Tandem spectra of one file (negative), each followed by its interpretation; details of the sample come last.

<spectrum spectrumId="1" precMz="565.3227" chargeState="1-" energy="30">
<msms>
  <pt moz="59.0138" relInt="3" annotation="C2H3O2-"/>
  <pt moz="71.0138" relInt="3" annotation="C3H3O2-"/>
  <pt moz="89.0244" relInt="3" annotation="C3H5O3-"/>
  <pt moz="126.0331" relInt="3"/>
  <pt moz="171.1025" relInt="7" annotation="C9H15O3-"/>
  <pt moz="200.2275" relInt="3"/>
  <pt moz="211.1344" relInt="5" annotation="C12H19O3-"/>
  <pt moz="220.9353" relInt="3"/>
  <pt moz="229.1445" relInt="19" annotation="C12H21O4-"/>
  <pt moz="293.2146" relInt="6"/>
  <pt moz="311.2247" relInt="7"/>
  <pt moz="329.2338" relInt="33" annotation="C18H33O5-"/>
  <pt moz="413.2393" relInt="3" annotation="C18H37O10-"/>
  <pt moz="421.8743" relInt="3"/>
  <pt moz="565.3241" relInt="100" annotation="C27H49O12- (precursor)"/>
</msms>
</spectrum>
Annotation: Likely formula C27H50O12 ([M-H]-, ion C27H49O12-). (p = 0.93). Retention 9.6 min.

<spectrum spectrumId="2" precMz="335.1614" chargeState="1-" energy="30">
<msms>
  <pt moz="120.0816" relInt="100" annotation="C8H10N-"/>
  <pt moz="124.0766" relInt="18" annotation="C7H10NO-"/>
  <pt moz="164.0718" relInt="22" annotation="C9H10NO2-"/>
  <pt moz="239.1842" relInt="5"/>
  <pt moz="289.1559" relInt="71" annotation="C16H21N2O3- (CH2O2 lost)"/>
</msms>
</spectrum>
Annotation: Composition C17H23N2O5-; not identified further. (p = 1.00). Retention 9.8 min.

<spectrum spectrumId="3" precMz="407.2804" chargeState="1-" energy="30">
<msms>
  <pt moz="69.0344" relInt="1" annotation="C4H5O-"/>
  <pt moz="96.9596" relInt="1"/>
  <pt moz="341.2478" relInt="1" annotation="C23H33O2- (CH6O3 lost)"/>
  <pt moz="343.2648" relInt="2" annotation="C23H35O2- (CH2O2 + H2O lost)"/>
  <pt moz="356.9820" relInt="1"/>
  <pt moz="359.2589" relInt="3" annotation="C23H35O3- (CH4O2 lost)"/>
  <pt moz="361.2740" relInt="4" annotation="C23H37O3- (CH2O2 lost)"/>
  <pt moz="363.2903" relInt="2" annotation="C23H39O3- (CO2 lost)"/>
  <pt moz="369.2422" relInt="1"/>
  <pt moz="381.3001" relInt="1"/>
  <pt moz="407.2798" relInt="100" annotation="C24H39O5- (precursor)"/>
</msms>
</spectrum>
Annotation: Composition C24H39O5-; not identified further. (p = 1.00). Retention 9.8 min.

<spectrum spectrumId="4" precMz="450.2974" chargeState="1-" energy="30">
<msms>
  <pt moz="50.0331" relInt="2"/>
  <pt moz="50.0351" relInt="5"/>
  <pt moz="61.9881" relInt="3"/>
  <pt moz="93.0456" relInt="2" annotation="C5H5N2-"/>
  <pt moz="98.0434" relInt="2"/>
  <pt moz="151.0399" relInt="7" annotation="C8H7O3-"/>
  <pt moz="154.0624" relInt="22" annotation="C6H8N3O2-"/>
  <pt moz="183.1393" relInt="5" annotation="C11H19O2-"/>
  <pt moz="205.1343" relInt="2" annotation="C12H17N2O-"/>
  <pt moz="211.1345" relInt="7" annotation="C12H19O3-"/>
  <pt moz="221.1289" relInt="4" annotation="C12H17N2O2-"/>
  <pt moz="238.1558" relInt="16" annotation="C12H20N3O2-"/>
  <pt moz="239.1587" relInt="2"/>
  <pt moz="266.1510" relInt="14" annotation="C13H20N3O3-"/>
  <pt moz="401.2713" relInt="2"/>
  <pt moz="407.1952" relInt="2"/>
  <pt moz="432.2862" relInt="4" annotation="C24H38N3O4- (H2O lost)"/>
  <pt moz="450.2971" relInt="100" annotation="C24H40N3O5- (precursor)"/>
</msms>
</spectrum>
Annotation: Composition C24H40N3O5-; not identified further. (p = 0.98). Retention 9.9 min.

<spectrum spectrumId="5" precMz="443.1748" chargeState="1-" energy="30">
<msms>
  <pt moz="79.9572" relInt="3"/>
  <pt moz="80.9649" relInt="4" annotation="HO3S-"/>
  <pt moz="96.9599" relInt="16" annotation="HO4S-"/>
  <pt moz="107.8627" relInt="2"/>
  <pt moz="191.9114" relInt="2"/>
  <pt moz="251.3081" relInt="2"/>
  <pt moz="294.9803" relInt="1"/>
  <pt moz="333.2079" relInt="4" annotation="C20H29O4-"/>
  <pt moz="443.1738" relInt="100" annotation="C21H31O8S- (precursor)"/>
</msms>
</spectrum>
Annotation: Composition C21H31O8S-; not identified further. (p = 0.96). Retention 10.0 min.

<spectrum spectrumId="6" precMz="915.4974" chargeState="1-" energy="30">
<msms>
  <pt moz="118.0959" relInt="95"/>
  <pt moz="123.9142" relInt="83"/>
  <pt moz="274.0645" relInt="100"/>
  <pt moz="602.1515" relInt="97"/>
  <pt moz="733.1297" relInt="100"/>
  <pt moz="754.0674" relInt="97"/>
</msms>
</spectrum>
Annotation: Unassigned. Retention 10.1 min.

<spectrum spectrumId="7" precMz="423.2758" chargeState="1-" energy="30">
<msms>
  <pt moz="59.0138" relInt="1" annotation="C2H3O2-"/>
  <pt moz="68.0933" relInt="2"/>
  <pt moz="68.0977" relInt="1"/>
  <pt moz="359.2590" relInt="3" annotation="C23H35O3- (CH2O2 + H2O lost)"/>
  <pt moz="377.2700" relInt="1" annotation="C23H37O4- (CH2O2 lost)"/>
  <pt moz="423.2754" relInt="100" annotation="C24H39O6- (precursor)"/>
</msms>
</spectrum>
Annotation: Composition C24H39O6-; not identified further. (p = 0.98). Retention 11.0 min.

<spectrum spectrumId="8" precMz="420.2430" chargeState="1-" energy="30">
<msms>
  <pt moz="61.9882" relInt="1"/>
  <pt moz="63.0887" relInt="1"/>
  <pt moz="67.8915" relInt="3"/>
  <pt moz="67.8957" relInt="1"/>
  <pt moz="79.9574" relInt="4"/>
  <pt moz="80.9647" relInt="1" annotation="HO3S-"/>
  <pt moz="102.0667" relInt="1"/>
  <pt moz="106.9806" relInt="3" annotation="C2H3O3S-"/>
  <pt moz="124.0073" relInt="2" annotation="C2H6NO3S-"/>
  <pt moz="225.8491" relInt="1"/>
  <pt moz="290.1429" relInt="7" annotation="C13H24NO4S-"/>
  <pt moz="370.8504" relInt="1"/>
  <pt moz="420.2423" relInt="100" annotation="C20H38NO6S- (precursor)"/>
</msms>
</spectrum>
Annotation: Composition C20H38NO6S-; not identified further. Class: Fatty Acyls. (p = 0.98). Retention 11.3 min.

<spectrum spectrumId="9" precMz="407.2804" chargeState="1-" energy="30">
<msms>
  <pt moz="69.0347" relInt="1" annotation="C4H5O-"/>
  <pt moz="96.9598" relInt="1"/>
  <pt moz="341.2478" relInt="1" annotation="C23H33O2- (CH6O3 lost)"/>
  <pt moz="343.2646" relInt="1" annotation="C23H35O2- (CH2O2 + H2O lost)"/>
  <pt moz="359.2599" relInt="1" annotation="C23H35O3- (CH4O2 lost)"/>
  <pt moz="361.2749" relInt="3" annotation="C23H37O3- (CH2O2 lost)"/>
  <pt moz="363.2913" relInt="1" annotation="C23H39O3- (CO2 lost)"/>
  <pt moz="381.3012" relInt="1"/>
  <pt moz="407.2803" relInt="100" annotation="C24H39O5- (precursor)"/>
</msms>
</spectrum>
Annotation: Composition C24H39O5-; not identified further. Class: Steroids and steroid derivatives. (p = 1.00). Retention 11.4 min.

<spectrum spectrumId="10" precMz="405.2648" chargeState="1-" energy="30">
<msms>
  <pt moz="69.0345" relInt="1" annotation="C4H5O-"/>
  <pt moz="151.1130" relInt="1" annotation="C10H15O-"/>
  <pt moz="235.1712" relInt="1" annotation="C15H23O2-"/>
  <pt moz="251.2012" relInt="1" annotation="C16H27O2-"/>
  <pt moz="289.2168" relInt="4" annotation="C19H29O2-"/>
  <pt moz="343.2654" relInt="1" annotation="C23H35O2- (CH2O3 lost)"/>
  <pt moz="359.2601" relInt="1" annotation="C23H35O3- (CH2O2 lost)"/>
  <pt moz="361.2763" relInt="1"/>
  <pt moz="369.2439" relInt="1" annotation="C24H33O3- (2 H2O lost)"/>
  <pt moz="405.2647" relInt="100" annotation="C24H37O5- (precursor)"/>
</msms>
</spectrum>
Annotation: Composition C24H37O5-; not identified further. (p = 0.97). Retention 11.4 min.

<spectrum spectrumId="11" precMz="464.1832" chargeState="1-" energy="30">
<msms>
  <pt moz="61.9884" relInt="18"/>
  <pt moz="96.9603" relInt="12"/>
  <pt moz="122.0615" relInt="9" annotation="C7H8NO-"/>
  <pt moz="141.0498" relInt="4"/>
  <pt moz="239.1198" relInt="9" annotation="C15H15N2O-"/>
  <pt moz="251.1193" relInt="4" annotation="C16H15N2O-"/>
  <pt moz="252.1271" relInt="13" annotation="C16H16N2O-•"/>
  <pt moz="253.1345" relInt="47" annotation="C16H17N2O-"/>
  <pt moz="254.1418" relInt="7"/>
  <pt moz="337.3293" relInt="5"/>
  <pt moz="346.1561" relInt="6" annotation="C21H20N3O2-"/>
  <pt moz="348.1713" relInt="41" annotation="C21H22N3O2-"/>
  <pt moz="360.1737" relInt="11" annotation="C24H24O3-•"/>
  <pt moz="376.2034" relInt="27" annotation="C23H26N3O2- (C2O4 lost)"/>
  <pt moz="417.9738" relInt="5"/>
  <pt moz="420.1934" relInt="68" annotation="C24H26N3O4- (CO2 lost)"/>
  <pt moz="421.1960" relInt="8"/>
  <pt moz="464.1826" relInt="100" annotation="C25H26N3O6- (precursor)"/>
</msms>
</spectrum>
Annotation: Composition C25H26N3O6-; not identified further. Class: Tetrapyrroles and derivatives. (p = 0.99). Retention 11.4 min.

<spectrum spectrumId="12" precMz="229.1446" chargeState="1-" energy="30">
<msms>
  <pt moz="71.0502" relInt="3" annotation="C4H7O-"/>
  <pt moz="167.1441" relInt="46" annotation="C11H19O- (CH2O3 lost)"/>
  <pt moz="168.1479" relInt="2"/>
  <pt moz="185.1547" relInt="1"/>
  <pt moz="211.1341" relInt="30" annotation="C12H19O3- (H2O lost)"/>
  <pt moz="212.1379" relInt="1"/>
  <pt moz="229.1445" relInt="100" annotation="C12H21O4- (precursor)"/>
</msms>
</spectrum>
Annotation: Composition C12H21O4-; not identified further. Class: Fatty Acyls. (p = 1.00). Retention 11.4 min.

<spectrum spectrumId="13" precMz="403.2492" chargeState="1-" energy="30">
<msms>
  <pt moz="57.0345" relInt="1" annotation="C3H5O-"/>
  <pt moz="109.0659" relInt="1" annotation="C7H9O-"/>
  <pt moz="110.0661" relInt="1"/>
  <pt moz="121.0293" relInt="1" annotation="C7H5O2-"/>
  <pt moz="123.0817" relInt="8" annotation="C8H11O-"/>
  <pt moz="215.1444" relInt="2" annotation="C15H19O-"/>
  <pt moz="233.1549" relInt="1" annotation="C15H21O2-"/>
  <pt moz="261.1504" relInt="1" annotation="C16H21O3-"/>
  <pt moz="291.7202" relInt="1"/>
  <pt moz="309.1752" relInt="1"/>
  <pt moz="323.2374" relInt="1" annotation="C23H31O- (CH4O4 lost)"/>
  <pt moz="337.0930" relInt="1"/>
  <pt moz="341.2488" relInt="6" annotation="C23H33O2- (CH2O3 lost)"/>
  <pt moz="344.9279" relInt="1"/>
  <pt moz="385.2380" relInt="2" annotation="C24H33O4- (H2O lost)"/>
  <pt moz="403.2491" relInt="100" annotation="C24H35O5- (precursor)"/>
</msms>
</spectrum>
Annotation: Likely formula C24H36O5 ([M-H]-, ion C24H35O5-). (p = 0.97). Retention 11.6 min.
Chance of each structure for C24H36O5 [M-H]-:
7alpha,12alpha-dihydroxy-3-oxochol-4-en-24-oate, CC(CCC(=O)O)C1CCC2C3C(O)CC4=CC(=O)CCC4(C)C3CC(O)C12C, p=37%
CC(CCC(=O)O)C1CCC2C3C(O)CC4=CC(=O)CCC4(C)C3(O)CCC12C, p=6%
CCCC(C(=O)O)C1CCC2C3C(O)CC4=CC(=O)CCC4(C)C3CC(O)C12C, p=4%
none of these, p=53%

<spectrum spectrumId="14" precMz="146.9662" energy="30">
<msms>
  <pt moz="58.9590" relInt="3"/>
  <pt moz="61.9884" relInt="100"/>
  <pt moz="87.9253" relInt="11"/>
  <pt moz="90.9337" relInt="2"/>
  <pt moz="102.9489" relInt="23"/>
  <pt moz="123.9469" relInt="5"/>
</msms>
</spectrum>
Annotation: No annotation. Retention 11.7 min.

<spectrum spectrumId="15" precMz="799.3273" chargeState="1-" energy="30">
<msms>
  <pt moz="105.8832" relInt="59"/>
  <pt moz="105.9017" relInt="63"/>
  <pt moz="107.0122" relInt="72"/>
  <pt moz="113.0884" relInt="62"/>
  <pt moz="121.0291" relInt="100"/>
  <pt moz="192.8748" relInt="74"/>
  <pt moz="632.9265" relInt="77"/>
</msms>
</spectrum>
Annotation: Unknown. Retention 11.8 min.

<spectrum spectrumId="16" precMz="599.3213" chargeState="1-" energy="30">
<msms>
  <pt moz="56.0634" relInt="2"/>
  <pt moz="61.9884" relInt="4"/>
  <pt moz="73.0297" relInt="2"/>
  <pt moz="78.9591" relInt="20" annotation="O3P-"/>
  <pt moz="96.9697" relInt="6" annotation="H2O4P-"/>
  <pt moz="110.8893" relInt="2"/>
  <pt moz="121.1420" relInt="2"/>
  <pt moz="152.9960" relInt="51" annotation="C3H6O5P-"/>
  <pt moz="162.1822" relInt="2"/>
  <pt moz="189.1896" relInt="2"/>
  <pt moz="223.0015" relInt="4" annotation="C6H8O7P-"/>
  <pt moz="241.0120" relInt="33" annotation="C6H10O8P-"/>
  <pt moz="283.2643" relInt="67" annotation="C18H35O2-"/>
  <pt moz="284.2683" relInt="4"/>
  <pt moz="315.0497" relInt="13"/>
  <pt moz="517.2364" relInt="3"/>
  <pt moz="599.3203" relInt="100" annotation="C27H52O12P- (precursor)"/>
</msms>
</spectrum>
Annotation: [M-H]- of LPI 18:0, C27H53O12P (rule-based lipid annotation). Retention 11.8 min.

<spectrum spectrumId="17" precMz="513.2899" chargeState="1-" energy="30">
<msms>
  <pt moz="57.0319" relInt="3"/>
  <pt moz="57.0346" relInt="5" annotation="C3H5O-"/>
  <pt moz="85.0047" relInt="2"/>
  <pt moz="96.9601" relInt="20" annotation="HO4S-"/>
  <pt moz="140.1200" relInt="1"/>
  <pt moz="152.0334" relInt="1"/>
  <pt moz="349.2354" relInt="2"/>
  <pt moz="393.3560" relInt="1"/>
  <pt moz="402.2278" relInt="2"/>
  <pt moz="513.2878" relInt="100" annotation="C27H45O7S- (precursor)"/>
</msms>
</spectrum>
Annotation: Likely formula C27H46O7S ([M-H]-, ion C27H45O7S-). Class: Steroids and steroid derivatives. (p = 0.93). Retention 11.9 min.
Chance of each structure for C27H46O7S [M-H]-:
eurysterol A sulfonic acid, CC(C)CCCC(C)C1CCC2C1(C)CCC1C23CC(O)C2(O)CC(OS(=O)(=O)O)CCC12CO3, p=11%
CC(C)CCCC(C)C1CCC2C3=CC(OS(=O)(=O)O)C4(O)CC(O)CCC4(C)C3(O)CCC21C, p=11%
CC(C)CC(O)CC(C)C1CCC2C3CC4OC45C(O)C(OS(=O)(=O)O)CCC5(C)C3CCC12C, p=5%
CC(CC=CC(C)C1CCC2C1(C)CCC1C3(C)CCC(O)CC3CC(O)C12O)COS(=O)(=O)O, p=4%
none of these, p=69%

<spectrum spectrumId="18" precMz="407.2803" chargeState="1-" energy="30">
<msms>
  <pt moz="59.0134" relInt="1" annotation="C2H3O2-"/>
  <pt moz="67.9437" relInt="1"/>
  <pt moz="67.9477" relInt="1"/>
  <pt moz="73.0292" relInt="1" annotation="C3H5O2-"/>
  <pt moz="389.2702" relInt="2" annotation="C24H37O4- (H2O lost)"/>
  <pt moz="407.2799" relInt="100" annotation="C24H39O5- (precursor)"/>
</msms>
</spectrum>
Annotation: Composition C24H39O5-; not identified further. Class: Steroids and steroid derivatives. (p = 1.00). Retention 12.0 min.

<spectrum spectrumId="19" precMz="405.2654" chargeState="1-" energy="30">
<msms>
  <pt moz="67.9179" relInt="2"/>
  <pt moz="69.0345" relInt="1" annotation="C4H5O-"/>
  <pt moz="71.0137" relInt="1" annotation="C3H3O2-"/>
  <pt moz="191.1089" relInt="1"/>
  <pt moz="195.1393" relInt="1" annotation="C12H19O2-"/>
  <pt moz="315.2341" relInt="1" annotation="C21H31O2- (C3H6O3 lost)"/>
  <pt moz="333.2441" relInt="1" annotation="C21H33O3- (C3H4O2 lost)"/>
  <pt moz="343.2646" relInt="1" annotation="C23H35O2- (CH2O3 lost)"/>
  <pt moz="345.2433" relInt="1" annotation="C22H33O3- (C2H4O2 lost)"/>
  <pt moz="361.2756" relInt="3" annotation="C23H37O3- (CO2 lost)"/>
  <pt moz="369.2443" relInt="1" annotation="C24H33O3- (2 H2O lost)"/>
  <pt moz="387.2542" relInt="4" annotation="C24H35O4- (H2O lost)"/>
  <pt moz="405.2646" relInt="100" annotation="C24H37O5- (precursor)"/>
</msms>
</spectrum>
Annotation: Composition C24H37O5-; not identified further. (p = 1.00). Retention 12.0 min.

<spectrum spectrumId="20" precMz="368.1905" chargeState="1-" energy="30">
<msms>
  <pt moz="59.0139" relInt="4" annotation="C2H3O2-"/>
  <pt moz="68.0504" relInt="4" annotation="C4H6N-"/>
  <pt moz="82.0661" relInt="7" annotation="C5H8N-"/>
  <pt moz="84.0817" relInt="9" annotation="C5H10N-"/>
  <pt moz="85.0297" relInt="4" annotation="C4H5O2-"/>
  <pt moz="110.0970" relInt="4" annotation="C7H12N-"/>
  <pt moz="120.0126" relInt="43" annotation="C3H6NO2S-"/>
  <pt moz="171.8407" relInt="2"/>
  <pt moz="195.1215" relInt="13" annotation="C12H19S-"/>
  <pt moz="203.1806" relInt="9" annotation="C15H23-"/>
  <pt moz="229.1963" relInt="2" annotation="C17H25-"/>
  <pt moz="235.1528" relInt="9" annotation="C15H23S-"/>
  <pt moz="237.1686" relInt="7" annotation="C15H25S-"/>
  <pt moz="246.2225" relInt="18" annotation="C17H28N-"/>
  <pt moz="290.2133" relInt="28" annotation="C18H28NO2- (CH2O2S lost)"/>
  <pt moz="324.1993" relInt="23" annotation="C18H30NO2S- (CO2 lost)"/>
  <pt moz="325.2050" relInt="2"/>
  <pt moz="368.1894" relInt="100" annotation="C19H30NO4S- (precursor)"/>
</msms>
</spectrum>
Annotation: Likely formula C19H31NO4S ([M-H]-, ion C19H30NO4S-). (p = 0.96). Retention 12.2 min.
Chance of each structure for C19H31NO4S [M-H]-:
CC(=CCCC(C)=CCNC(CS)C(=O)O)CCC=C(C)CC(=O)O, p=18%
none of these, p=82%

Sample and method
Instrument: Thermo Scientific Q Exactive Plus
Repository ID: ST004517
